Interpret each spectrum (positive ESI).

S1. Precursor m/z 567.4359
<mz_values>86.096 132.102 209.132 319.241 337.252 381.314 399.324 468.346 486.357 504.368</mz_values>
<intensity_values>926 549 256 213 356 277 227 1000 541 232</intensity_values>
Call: Ion C32H59N2O6+, likely [M+NH4]+ of C32H55NO6; structure open. Class: Steroids and steroid derivatives. (p = 0.97). Retention time: 6.4 min.
Annotated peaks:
- 504.368 C30H50NO5+ (C2H9NO lost)
- 486.357 C30H48NO4+ (C2H11NO2 lost)
- 468.346 C30H46NO3+ (C2H13NO3 lost)
- 209.132 C16H17+
- 132.102 C6H14NO2+
- 86.096 C5H12N+

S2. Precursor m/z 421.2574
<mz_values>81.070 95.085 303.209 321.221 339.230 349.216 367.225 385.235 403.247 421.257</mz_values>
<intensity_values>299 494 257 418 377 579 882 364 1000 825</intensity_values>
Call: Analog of Dehydrocholic acid (CC(CCC(=O)O)C1CCC2C3C(=O)CC4CC(=O)CCC4(C)C3CC(=O)C12C); mass difference +18.0106, +H2O. (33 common, 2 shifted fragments) Ion formula C24H37O6+. Probably water added: a hydrated form, or a less dehydrated ion of the same compound; the site is not known. The link is tentative. Retention time: 5.0 min.
Annotated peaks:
- 421.257 C24H37O6+ (precursor)
- 403.247 C24H35O5+ (H2O lost)
- 385.235 C24H33O4+ (2 H2O lost)
- 367.225 C24H31O3+ (3 H2O lost)
- 349.216 C24H29O2+ (H8O4 lost)
- 339.230 C23H31O2+ (CH6O4 lost)
- 321.221 C23H29O+
- 303.209 C23H27+
- 95.085 C7H11+
- 81.070 C6H9+

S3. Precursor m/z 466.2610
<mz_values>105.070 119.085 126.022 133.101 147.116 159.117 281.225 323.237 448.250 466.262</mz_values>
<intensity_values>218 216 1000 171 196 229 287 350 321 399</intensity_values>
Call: The ion is C25H40NO5S+. Class: Steroids and steroid derivatives. (p = 0.99). Retention time: 4.7 min.
Annotated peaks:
- 466.262 C25H40NO5S+ (precursor)
- 448.250 C25H38NO4S+ (H2O lost)
- 323.237 C23H31O+
- 281.225 C21H29+
- 159.117 C12H15+
- 147.116 C11H15+
- 133.101 C10H13+
- 126.022 C2H8NO3S+
- 119.085 C9H11+
- 105.070 C8H9+

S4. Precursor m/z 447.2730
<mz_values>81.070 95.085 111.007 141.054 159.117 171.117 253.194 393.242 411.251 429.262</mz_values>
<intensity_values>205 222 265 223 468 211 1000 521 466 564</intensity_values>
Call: The ion is C26H39O6+. Class: Steroids and steroid derivatives. (p = 0.98). Retention time: 5.5 min.
Annotated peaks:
- 429.262 C26H37O5+ (H2O lost)
- 411.251 C26H35O4+ (2 H2O lost)
- 393.242 C26H33O3+ (3 H2O lost)
- 253.194 C19H25+
- 171.117 C13H15+
- 159.117 C12H15+
- 141.054 C7H9O3+
- 111.007 C5H3O3+
- 95.085 C7H11+
- 81.070 C6H9+

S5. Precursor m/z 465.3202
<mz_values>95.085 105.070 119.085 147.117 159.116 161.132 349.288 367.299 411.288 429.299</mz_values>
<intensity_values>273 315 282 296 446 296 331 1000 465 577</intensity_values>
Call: Ion C27H45O6+, likely [M+H]+ of C27H44O6; structure open. (p = 0.75). Retention time: 6.0 min.
Annotated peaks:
- 429.299 C27H41O4+ (2 H2O lost)
- 411.288 C27H39O3+ (3 H2O lost)
- 367.299 C26H39O+ (CH6O5 lost)
- 349.288 C26H37+
- 161.132 C12H17+
- 159.116 C12H15+
- 147.117 C11H15+
- 119.085 C9H11+
- 105.070 C8H9+
- 95.085 C7H11+

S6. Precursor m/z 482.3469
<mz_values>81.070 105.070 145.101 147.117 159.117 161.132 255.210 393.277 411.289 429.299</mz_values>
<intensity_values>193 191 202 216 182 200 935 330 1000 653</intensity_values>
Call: The ion is C27H48NO6+. Class: Steroids and steroid derivatives. (p = 1.00). Retention time: 5.8 min.
Annotated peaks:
- 429.299 C27H41O4+ (2 H2O + NH3 lost)
- 411.289 C27H39O3+ (H9NO3 lost)
- 393.277 C27H37O2+ (H11NO4 lost)
- 255.210 C19H27+
- 161.132 C12H17+
- 159.117 C12H15+
- 147.117 C11H15+
- 145.101 C11H13+
- 105.070 C8H9+
- 81.070 C6H9+

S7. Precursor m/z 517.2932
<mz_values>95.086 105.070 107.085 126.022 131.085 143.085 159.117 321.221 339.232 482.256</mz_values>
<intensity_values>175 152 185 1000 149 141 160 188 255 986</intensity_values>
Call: Ion C25H45N2O7S+, likely [M+NH4]+ of C25H41NO7S; structure open. Class: Steroids and steroid derivatives. (p = 0.95). Retention time: 4.8 min.
Annotated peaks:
- 482.256 C25H40NO6S+ (H2O + NH3 lost)
- 339.232 C23H31O2+
- 159.117 C12H15+
- 143.085 C11H11+
- 131.085 C10H11+
- 126.022 C2H8NO3S+
- 107.085 C8H11+
- 105.070 C8H9+
- 95.086 C7H11+

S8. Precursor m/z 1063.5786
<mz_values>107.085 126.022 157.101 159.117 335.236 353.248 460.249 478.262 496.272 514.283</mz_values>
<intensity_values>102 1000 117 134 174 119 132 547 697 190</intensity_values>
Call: The ion is C52H91N2O16S2+. (p = 0.93). Retention time: 4.8 min.
Annotated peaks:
- 514.283 C26H44NO7S+
- 496.272 C26H42NO6S+
- 478.262 C26H40NO5S+
- 353.248 C24H33O2+
- 159.117 C12H15+
- 157.101 C12H13+
- 126.022 C2H8NO3S+
- 107.085 C8H11+

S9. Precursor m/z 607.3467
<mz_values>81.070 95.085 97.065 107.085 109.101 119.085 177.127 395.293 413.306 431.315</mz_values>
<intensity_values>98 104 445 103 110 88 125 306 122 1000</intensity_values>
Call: Ion C33H51O10+, likely [M+H]+ of C33H50O10; structure open. Class: Steroids and steroid derivatives. (p = 0.96). Retention time: 6.5 min.
Annotated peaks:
- 431.315 C27H43O4+
- 395.293 C27H39O2+
- 177.127 C12H17O+
- 119.085 C9H11+
- 109.101 C8H13+
- 107.085 C8H11+
- 97.065 C6H9O+
- 95.085 C7H11+
- 81.070 C6H9+

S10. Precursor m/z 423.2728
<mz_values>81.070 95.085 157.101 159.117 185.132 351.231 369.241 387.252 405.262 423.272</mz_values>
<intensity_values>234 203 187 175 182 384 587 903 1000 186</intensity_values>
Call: Level 3: related to the [M+H]+ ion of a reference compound, CC(CCC(=O)O)C1CCC2C3C(=O)C(O)C4CC(O)CCC4(C)C3CCC12C, with +O (+15.9949 Da). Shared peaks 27, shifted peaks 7. So [M+H]+ of C24H38O6. The link is tentative. Retention time: 5.4 min.
Annotated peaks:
- 423.272 C24H39O6+ (precursor)
- 405.262 C24H37O5+ (H2O lost)
- 387.252 C24H35O4+ (2 H2O lost)
- 369.241 C24H33O3+ (3 H2O lost)
- 351.231 C24H31O2+ (H8O4 lost)
- 185.132 C14H17+
- 159.117 C12H15+
- 157.101 C12H13+
- 95.085 C7H11+
- 81.070 C6H9+

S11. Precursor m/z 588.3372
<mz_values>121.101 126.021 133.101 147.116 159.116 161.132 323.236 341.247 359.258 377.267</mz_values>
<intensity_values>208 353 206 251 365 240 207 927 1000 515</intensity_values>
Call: Ion C29H50NO11+, likely [M+NH4]+ of C29H46O11; structure open. (p = 0.97). Retention time: 4.9 min.
Annotated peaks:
- 377.267 C23H37O4+
- 359.258 C23H35O3+
- 323.236 C23H31O+
- 161.132 C12H17+
- 159.116 C12H15+
- 147.116 C11H15+
- 133.101 C10H13+
- 121.101 C9H13+

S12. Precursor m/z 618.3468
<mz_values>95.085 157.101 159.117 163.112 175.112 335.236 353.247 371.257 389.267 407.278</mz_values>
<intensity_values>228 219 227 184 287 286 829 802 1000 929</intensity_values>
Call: Ion C30H52NO12+, likely [M+NH4]+ of C30H48O12; structure open. Class: Steroids and steroid derivatives. (p = 0.98). Retention time: 5.0 min.
Annotated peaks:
- 407.278 C24H39O5+
- 389.267 C24H37O4+
- 335.236 C24H31O+
- 175.112 C12H15O+
- 163.112 C11H15O+
- 159.117 C12H15+
- 157.101 C12H13+
- 95.085 C7H11+

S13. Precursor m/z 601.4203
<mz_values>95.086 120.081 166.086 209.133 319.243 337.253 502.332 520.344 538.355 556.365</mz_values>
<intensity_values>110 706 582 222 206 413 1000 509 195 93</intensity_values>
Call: Ion C35H57N2O6+, likely [M+NH4]+ of C35H53NO6; structure open. Class: Steroids and steroid derivatives. (p = 0.95). Retention time: 6.5 min.
Structure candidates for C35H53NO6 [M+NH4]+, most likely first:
- 12% CCOC(=O)C(Cc1ccccc1)NC(=O)CCC(C)C1CCC2C3C(O)CC4CC(O)CCC4(C)C3CC(O)C12C
- 88% other
Annotated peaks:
- 556.365 C33H50NO6+ (C2H7N lost)
- 520.344 C33H46NO4+ (C2H11NO2 lost)
- 502.332 C33H44NO3+ (C2H13NO3 lost)
- 337.253 C24H33O+
- 209.133 C16H17+
- 166.086 C9H12NO2+
- 120.081 C8H10N+
- 95.086 C7H11+

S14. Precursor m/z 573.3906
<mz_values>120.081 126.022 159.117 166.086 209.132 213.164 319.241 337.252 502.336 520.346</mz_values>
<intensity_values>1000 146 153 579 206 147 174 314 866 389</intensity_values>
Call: Ion C33H53N2O6+, likely [M+NH4]+ of C33H49NO6; structure open. Class: Steroids and steroid derivatives. (p = 0.97). Retention time: 6.5 min.
Structure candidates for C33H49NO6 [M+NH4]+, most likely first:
- 20% Phe-CA, CC(CCC(=O)NC(Cc1ccccc1)C(=O)O)C1CCC2C3C(O)CC4CC(O)CCC4(C)C3CC(O)C12C
- 16% Phe-gMCA, CC(CCC(=O)NC(Cc1ccccc1)C(=O)O)C1CCC2C3C(O)C(O)C4CC(O)CCC4(C)C3CCC12C (in silico)
- 64% other
Annotated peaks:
- 337.252 C24H33O+
- 319.241 C24H31+
- 213.164 C16H21+
- 209.132 C16H17+
- 166.086 C9H12NO2+
- 159.117 C12H15+
- 120.081 C8H10N+

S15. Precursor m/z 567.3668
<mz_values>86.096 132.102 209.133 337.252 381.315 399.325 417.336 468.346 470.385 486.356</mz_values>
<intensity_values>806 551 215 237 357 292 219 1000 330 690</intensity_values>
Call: The ion is C27H55N2O8S+. Another ion of the same compound would help confirm this. (p = 0.92). Retention time: 6.4 min.
Annotated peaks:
- 470.385 C27H52NO5+ (H3NO3S lost)
- 468.346 C27H48O6+•
- 337.252 C16H37N2O3S+
- 209.133 C16H17+
- 132.102 C6H14NO2+
- 86.096 C5H12N+

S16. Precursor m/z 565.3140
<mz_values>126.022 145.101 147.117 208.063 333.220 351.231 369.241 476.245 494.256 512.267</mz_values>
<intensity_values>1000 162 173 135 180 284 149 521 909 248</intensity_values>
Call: Ion C26H49N2O9S+, likely [M+NH4]+ of C26H45NO9S; structure open. Class: Steroids and steroid derivatives. (p = 0.96). Retention time: 4.8 min.
Annotated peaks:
- 512.267 C26H42NO7S+ (2 H2O + NH3 lost)
- 494.256 C26H40NO6S+ (H9NO3 lost)
- 476.245 C26H38NO5S+ (H11NO4 lost)
- 333.220 C16H33N2O3S+
- 208.063 C7H14NO4S+
- 147.117 C11H15+
- 145.101 C11H13+
- 126.022 C2H8NO3S+

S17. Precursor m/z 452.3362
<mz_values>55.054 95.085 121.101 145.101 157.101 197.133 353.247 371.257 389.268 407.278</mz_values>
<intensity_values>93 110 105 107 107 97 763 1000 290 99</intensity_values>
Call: Level 3: related to the [M+NH4]+ ion of 3-Dehydrocholic acid, CC(CCC(=O)O)C1CCC2C3C(O)CC4CC(=O)CCC4(C)C3CC(O)C12C, with +C2H4 (+28.0313 Da). (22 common, 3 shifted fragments) Formula C26H42O5, [M+NH4]+. Treat the relationship as a lead only. Retention time: 5.9 min.
Annotated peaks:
- 371.257 C24H35O3+ (C2H11NO2 lost)
- 353.247 C24H33O2+ (C2H13NO3 lost)
- 197.133 C15H17+
- 157.101 C12H13+
- 145.101 C11H13+
- 121.101 C9H13+
- 95.085 C7H11+
- 55.054 C4H7+

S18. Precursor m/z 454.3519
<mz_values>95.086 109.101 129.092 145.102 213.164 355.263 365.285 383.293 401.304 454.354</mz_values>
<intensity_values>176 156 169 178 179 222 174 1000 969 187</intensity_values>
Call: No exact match. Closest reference: trihydroxycholestanoic acid, CC(CCCC(C)C1CCC2C3C(O)CC4CC(O)CCC4(C)C3CC(O)C12C)C(=O)O ([M+NH4]+ 468.3684), shifted by -14.0157 (-CH2). (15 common, 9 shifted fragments) Likely C26H44O5, observed as [M+NH4]+. The scaffold is a hypothesis. Retention time: 6.4 min.
Annotated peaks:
- 454.354 C26H48NO5+ (precursor)
- 401.304 C26H41O3+ (2 H2O + NH3 lost)
- 383.293 C26H39O2+ (H9NO3 lost)
- 213.164 C16H21+
- 145.102 C11H13+
- 109.101 C8H13+
- 95.086 C7H11+

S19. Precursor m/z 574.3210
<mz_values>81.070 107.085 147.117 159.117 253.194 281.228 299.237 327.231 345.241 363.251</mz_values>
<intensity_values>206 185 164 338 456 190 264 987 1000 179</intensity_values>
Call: Ion C28H48NO11+, likely [M+NH4]+ of C28H44O11; structure open. Class: Steroids and steroid derivatives. (p = 0.98). Retention time: 4.8 min.
Annotated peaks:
- 363.251 C22H35O4+
- 345.241 C22H33O3+
- 299.237 C21H31O+
- 253.194 C19H25+
- 159.117 C12H15+
- 147.117 C11H15+
- 107.085 C8H11+
- 81.070 C6H9+

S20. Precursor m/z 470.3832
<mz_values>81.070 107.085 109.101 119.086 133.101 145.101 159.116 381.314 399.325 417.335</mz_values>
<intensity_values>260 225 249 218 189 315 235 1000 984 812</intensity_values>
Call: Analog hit: a known compound | CCC1C(O)C2C(CC(O)C3(C)C(C(C)CC(C)C(=O)O)CCC23)C2(C)CCC(O)CC12 | [M+NH4]+ | delta +2.0157 | +H2. 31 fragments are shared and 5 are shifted. Ion C27H52NO5+, neutral C27H48O5. Reads as two more hydrogens (a reduced form). The scaffold is a hypothesis. May be an in-source fragment of S15. Retention time: 6.4 min.
Annotated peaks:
- 417.335 C27H45O3+ (2 H2O + NH3 lost)
- 399.325 C27H43O2+ (H9NO3 lost)
- 159.116 C12H15+
- 145.101 C11H13+
- 133.101 C10H13+
- 119.086 C9H11+
- 109.101 C8H13+
- 107.085 C8H11+
- 81.070 C6H9+

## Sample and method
Sample origin: Mus musculus
Instrument: Q Exactive
Preparation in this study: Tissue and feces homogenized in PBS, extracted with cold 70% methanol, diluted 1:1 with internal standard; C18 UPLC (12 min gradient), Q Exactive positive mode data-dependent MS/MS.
Material: gallbladder
Extract: 70% methanol
Genotype: Baat knockout
Project: BAAT knockout mouse metabolome
Tags: Mouse, bile acid, BAAT
Repository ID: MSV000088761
